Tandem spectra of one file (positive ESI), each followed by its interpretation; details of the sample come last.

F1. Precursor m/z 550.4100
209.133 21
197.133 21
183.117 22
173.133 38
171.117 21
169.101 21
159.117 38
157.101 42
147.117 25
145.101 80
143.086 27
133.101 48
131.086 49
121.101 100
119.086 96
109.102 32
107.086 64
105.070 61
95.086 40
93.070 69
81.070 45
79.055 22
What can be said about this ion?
Tentative: alisol A 24-acetate (C32H52O6, [M+NH4]+), CC(=O)OC(C(O)CC(C)C1=C2CC(O)C3C4(C)CCC(=O)C(C)(C)C4CCC3(C)C2(C)CC1)C(C)(C)O, or a close isomer. Compound class: Lipids and lipid-like molecules > Prenol lipids. Observed at 543 s.
Peak assignments: 79.055: C6H7+; 81.070: C6H9+; 93.070: C7H9+; 95.086: C7H11+; 105.070: C8H9+; 107.086: C8H11+; 109.102: C8H13+; 119.086: C9H11+; 131.086: C10H11+; 145.101: C11H13+; 147.117: C11H15+; 157.101: C12H13+; 159.117: C12H15+; 171.117: C13H15+; 173.133: C13H17+

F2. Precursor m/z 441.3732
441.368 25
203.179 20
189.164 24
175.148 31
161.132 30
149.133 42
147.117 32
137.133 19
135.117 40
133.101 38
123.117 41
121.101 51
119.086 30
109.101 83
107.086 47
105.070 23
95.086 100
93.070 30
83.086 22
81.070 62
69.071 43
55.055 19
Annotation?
C30H52O4, seen as [M+H-2H2O]+. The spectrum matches Protopanaxatriol, CC(C)=CCCC(C)(O)C1CCC2(C)C1C(O)CC1C3(C)CCC(O)C(C)(C)C3C(O)CC12C (MSI level 2). Observed at 489 s.
Peak assignments: 55.055: C4H7+; 69.071: C5H9+; 81.070: C6H9+; 83.086: C6H11+; 93.070: C7H9+; 95.086: C7H11+; 105.070: C8H9+; 107.086: C8H11+; 109.101: C8H13+; 119.086: C9H11+; 123.117: C9H15+; 147.117: C11H15+; 149.133: C11H17+; 161.132: C12H17+; 175.148: C13H19+; 189.164: C14H21+; 441.368: precursor

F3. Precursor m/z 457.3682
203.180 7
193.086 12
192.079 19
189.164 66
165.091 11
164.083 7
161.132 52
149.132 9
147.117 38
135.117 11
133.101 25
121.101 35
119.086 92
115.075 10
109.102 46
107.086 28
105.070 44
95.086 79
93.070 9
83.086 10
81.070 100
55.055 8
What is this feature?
[M+H]+ of C30H48O3. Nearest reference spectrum Ursolic acid, CC1CCC2(C(=O)O)CCC3(C)C(=CCC4C5(C)CCC(O)C(C)(C)C5CCC43C)C2C1C; the fit is partial, so an isomer is as likely. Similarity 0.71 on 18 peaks. Observed at 558 s.
Peak assignments: 81.070: C6H9+; 83.086: C6H11+; 93.070: C7H9+; 95.086: C7H11+; 105.070: C8H9+; 107.086: C8H11+; 109.102: C8H13+; 119.086: C9H11+; 147.117: C11H15+; 149.132: C11H17+; 161.132: C12H17+; 189.164: C14H21+; 203.180: C15H23+

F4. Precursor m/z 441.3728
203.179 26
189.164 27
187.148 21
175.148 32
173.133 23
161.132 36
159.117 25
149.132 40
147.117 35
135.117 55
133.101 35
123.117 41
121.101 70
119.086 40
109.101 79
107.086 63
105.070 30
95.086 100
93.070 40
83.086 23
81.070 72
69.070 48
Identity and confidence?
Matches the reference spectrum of Protopanaxatriol. Formula C30H52O4, ion [M+H-2H2O]+, structure CC1(C)C(O)CCC2(C)C1C(O)CC1(C)C2CC(O)C2C(C(C)(O)CCC=C(C)C)CCC21C. Observed at 480 s.
Peak assignments: 69.070: C5H9+; 81.070: C6H9+; 83.086: C6H11+; 93.070: C7H9+; 95.086: C7H11+; 105.070: C8H9+; 107.086: C8H11+; 109.101: C8H13+; 119.086: C9H11+; 123.117: C9H15+; 147.117: C11H15+; 149.132: C11H17+; 159.117: C12H15+; 161.132: C12H17+; 173.133: C13H17+; 175.148: C13H19+; 187.148: C14H19+; 189.164: C14H21+

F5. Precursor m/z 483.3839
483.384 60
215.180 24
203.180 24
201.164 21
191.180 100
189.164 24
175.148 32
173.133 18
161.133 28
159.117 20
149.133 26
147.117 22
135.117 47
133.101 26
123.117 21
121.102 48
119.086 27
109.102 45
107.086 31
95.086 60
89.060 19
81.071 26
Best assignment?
Level 4: C32H50O3 | [M+H]+. Observed at 459 s.
Peak assignments: 81.071: C6H9+; 95.086: C7H11+; 107.086: C8H11+; 109.102: C8H13+; 119.086: C9H11+; 123.117: C9H15+; 147.117: C11H15+; 149.133: C11H17+; 159.117: C12H15+; 161.133: C12H17+; 173.133: C13H17+; 175.148: C13H19+; 189.164: C14H21+; 191.180: C14H23+; 201.164: C15H21+; 203.180: C15H23+; 215.180: C16H23+; 483.384: precursor

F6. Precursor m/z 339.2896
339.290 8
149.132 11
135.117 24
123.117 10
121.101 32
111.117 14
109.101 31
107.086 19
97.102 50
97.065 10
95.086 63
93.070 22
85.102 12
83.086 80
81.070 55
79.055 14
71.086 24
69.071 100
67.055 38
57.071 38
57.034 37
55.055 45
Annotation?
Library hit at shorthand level: MG 18:1 | C21H40O4 | [M+H-H2O]+. Double-bond position and branching are not determined. Observed at 451 s.
Peak assignments: 55.055: C4H7+; 57.034: C3H5O+; 57.071: C4H9+; 67.055: C5H7+; 69.071: C5H9+; 71.086: C5H11+; 79.055: C6H7+; 81.070: C6H9+; 83.086: C6H11+; 85.102: C6H13+; 93.070: C7H9+; 95.086: C7H11+; 97.065: C6H9O+; 97.102: C7H13+; 107.086: C8H11+; 109.101: C8H13+; 111.117: C8H15+; 123.117: C9H15+; 149.132: C11H17+; 339.290: precursor

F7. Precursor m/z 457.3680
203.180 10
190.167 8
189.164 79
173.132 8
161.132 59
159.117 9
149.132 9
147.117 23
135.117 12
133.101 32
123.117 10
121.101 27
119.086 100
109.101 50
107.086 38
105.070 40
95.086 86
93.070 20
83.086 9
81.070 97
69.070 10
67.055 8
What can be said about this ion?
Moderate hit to Ursolic acid, CC1CCC2(C(=O)O)CCC3(C)C(=CCC4C5(C)CCC(O)C(C)(C)C5CCC43C)C2C1C; C30H48O3 as [M+H]+. The formula is firmer than the structure. Ambiguous: Oleanolic acid (CC1(C)CCC2(C(=O)O)CCC3(C)C(=CCC4C5(C)CCC(O)C(C)(C)C5CCC43C)C2C1) fits too. Class: Lipids and lipid-like molecules / Prenol lipids. Observed at 536 s.
Peak assignments: 67.055: C5H7+; 69.070: C5H9+; 81.070: C6H9+; 83.086: C6H11+; 93.070: C7H9+; 95.086: C7H11+; 105.070: C8H9+; 107.086: C8H11+; 109.101: C8H13+; 119.086: C9H11+; 123.117: C9H15+; 147.117: C11H15+; 149.132: C11H17+; 159.117: C12H15+; 161.132: C12H17+; 173.132: C13H17+; 189.164: C14H21+; 203.180: C15H23+

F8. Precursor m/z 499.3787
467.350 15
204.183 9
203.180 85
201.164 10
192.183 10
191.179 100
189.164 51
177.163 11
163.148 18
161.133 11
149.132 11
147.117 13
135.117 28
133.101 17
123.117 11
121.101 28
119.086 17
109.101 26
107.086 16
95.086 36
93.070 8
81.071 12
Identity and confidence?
[M+H]+ of Ursolic acid 3-acetate (C32H50O4); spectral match. CC(=O)OC1CCC2(C)C(CCC3(C)C2CC=C2C4C(C)C(C)CCC4(C(=O)O)CCC23C)C1(C)C Alternative with the same formula: Oleanolic acid 3-acetate (CC(=O)OC1CCC2(C)C(CCC3(C)C2CC=C2C4CC(C)(C)CCC4(C(=O)O)CCC23C)C1(C)C). Belongs to Lipids and lipid-like molecules / Prenol lipids. Observed at 469 s.
Peak assignments: 81.071: C6H9+; 93.070: C7H9+; 95.086: C7H11+; 107.086: C8H11+; 109.101: C8H13+; 119.086: C9H11+; 123.117: C9H15+; 147.117: C11H15+; 149.132: C11H17+; 161.133: C12H17+; 163.148: C12H19+; 177.163: C13H21+; 189.164: C14H21+; 191.179: C14H23+; 201.164: C15H21+; 203.180: C15H23+

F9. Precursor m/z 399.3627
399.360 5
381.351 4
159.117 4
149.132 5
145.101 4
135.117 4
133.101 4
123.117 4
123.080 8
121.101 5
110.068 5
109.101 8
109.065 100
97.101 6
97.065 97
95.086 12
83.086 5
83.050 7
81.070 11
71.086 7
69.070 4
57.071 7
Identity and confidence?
[M+H]+ of Brassicasterol (C28H46O); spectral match. CC(C)C(C)C=CC(C)C1CCC2C3CC=C4CC(O)CCC4(C)C3CCC12C. (Steroids and steroid derivatives). Observed at 583 s.
Peak assignments: 71.086: C5H11+ (*C(C)C(C)C); 81.070: C6H9+; 83.050: C5H7O+; 95.086: C7H11+; 97.065: C6H9O+; 97.101: C7H13+ (*C=CC(C)C(C)C); 109.065: C7H9O+; 123.080: C8H11O+; 123.117: C9H15+; 145.101: C11H13+; 149.132: C11H17+; 159.117: C12H15+; 381.351: C28H45+ loss of H2O; 399.360: precursor

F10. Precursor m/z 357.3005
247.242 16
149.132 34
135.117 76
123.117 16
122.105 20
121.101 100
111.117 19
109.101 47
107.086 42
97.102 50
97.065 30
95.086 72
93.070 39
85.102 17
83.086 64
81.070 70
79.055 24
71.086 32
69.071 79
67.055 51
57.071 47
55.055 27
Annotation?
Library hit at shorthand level: MG 18:1 | C21H40O4 | [M+H]+. The chain is known only by its carbons and double bonds. Observed at 451 s.
Peak assignments: 55.055: C4H7+; 57.071: C4H9+; 67.055: C5H7+; 69.071: C5H9+; 71.086: C5H11+; 79.055: C6H7+; 81.070: C6H9+; 83.086: C6H11+; 85.102: C6H13+; 93.070: C7H9+; 95.086: C7H11+; 97.065: C6H9O+; 97.102: C7H13+; 107.086: C8H11+; 109.101: C8H13+; 111.117: C8H15+; 123.117: C9H15+; 149.132: C11H17+; 247.242: C18H31+

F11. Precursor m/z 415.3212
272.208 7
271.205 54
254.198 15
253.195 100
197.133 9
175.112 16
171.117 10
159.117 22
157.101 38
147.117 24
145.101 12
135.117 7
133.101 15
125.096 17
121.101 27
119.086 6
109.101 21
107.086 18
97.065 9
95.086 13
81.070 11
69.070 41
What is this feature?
C27H42O3, [M+H]+: diosgenin or an isomer (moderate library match). CC1C2C(CC3C4CC=C5CC(O)CCC5(C)C4CCC32C)OC12CCC(C)CO2. Observed at 463 s.
Peak assignments: 69.070: C5H9+; 97.065: C6H9O+; 107.086: C8H11+; 109.101: C8H13+; 119.086: C9H11+; 145.101: C11H13+; 147.117: C11H15+; 157.101: C12H13+; 159.117: C12H15+; 171.117: C13H15+; 175.112: C12H15O+; 197.133: C15H17+; 253.195: C19H25+; 271.205: C19H27O+

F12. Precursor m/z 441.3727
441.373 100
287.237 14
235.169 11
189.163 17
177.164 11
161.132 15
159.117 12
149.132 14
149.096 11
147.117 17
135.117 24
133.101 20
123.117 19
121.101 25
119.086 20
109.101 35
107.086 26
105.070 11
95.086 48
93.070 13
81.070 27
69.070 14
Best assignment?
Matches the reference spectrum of 11-oxo-alpha-amyrin. Formula C30H48O2, ion [M+H]+, structure CC1CCC2(C)CCC3(C)C(=CC(=O)C4C5(C)CCC(O)C(C)(C)C5CCC43C)C2C1C. Compound class: Lipids and lipid-like molecules / Prenol lipids. Observed at 498 s.
Peak assignments: 69.070: C5H9+; 81.070: C6H9+; 93.070: C7H9+; 95.086: C7H11+; 105.070: C8H9+; 107.086: C8H11+; 109.101: C8H13+; 119.086: C9H11+; 123.117: C9H15+; 147.117: C11H15+; 149.096: C10H13O+; 149.132: C11H17+; 159.117: C12H15+; 161.132: C12H17+; 177.164: C13H21+; 189.163: C14H21+; 235.169: C15H23O2+; 287.237: C20H31O+; 441.373: precursor

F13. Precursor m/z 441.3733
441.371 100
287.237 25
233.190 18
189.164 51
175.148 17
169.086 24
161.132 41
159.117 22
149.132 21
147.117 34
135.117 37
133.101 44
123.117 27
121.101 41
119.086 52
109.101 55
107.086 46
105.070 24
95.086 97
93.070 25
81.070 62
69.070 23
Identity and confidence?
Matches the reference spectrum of 11-oxo-alpha-amyrin. Formula C30H48O2, ion [M+H]+, structure CC1CCC2(C)CCC3(C)C(=CC(=O)C4C5(C)CCC(O)C(C)(C)C5CCC43C)C2C1C. Belongs to Lipids and lipid-like molecules / Prenol lipids. Observed at 494 s.
Peak assignments: 69.070: C5H9+; 81.070: C6H9+; 93.070: C7H9+; 95.086: C7H11+; 105.070: C8H9+; 107.086: C8H11+; 109.101: C8H13+; 119.086: C9H11+; 123.117: C9H15+; 147.117: C11H15+; 149.132: C11H17+; 159.117: C12H15+; 161.132: C12H17+; 175.148: C13H19+; 189.164: C14H21+; 233.190: C16H25O+; 287.237: C20H31O+; 441.371: precursor

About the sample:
Organism or sample type: Euphorbiaceae
Mass spectrometer: Q-Exactive Plus
Preparation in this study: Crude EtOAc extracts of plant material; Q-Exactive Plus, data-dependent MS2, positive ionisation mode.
Run details: setting: New Caledonia; extract: ethyl acetate; method: Q-Exactive Plus, ddMS2, positive mode; material: plant crude extract
Study: New Caledonian Euphorbiaceae part1
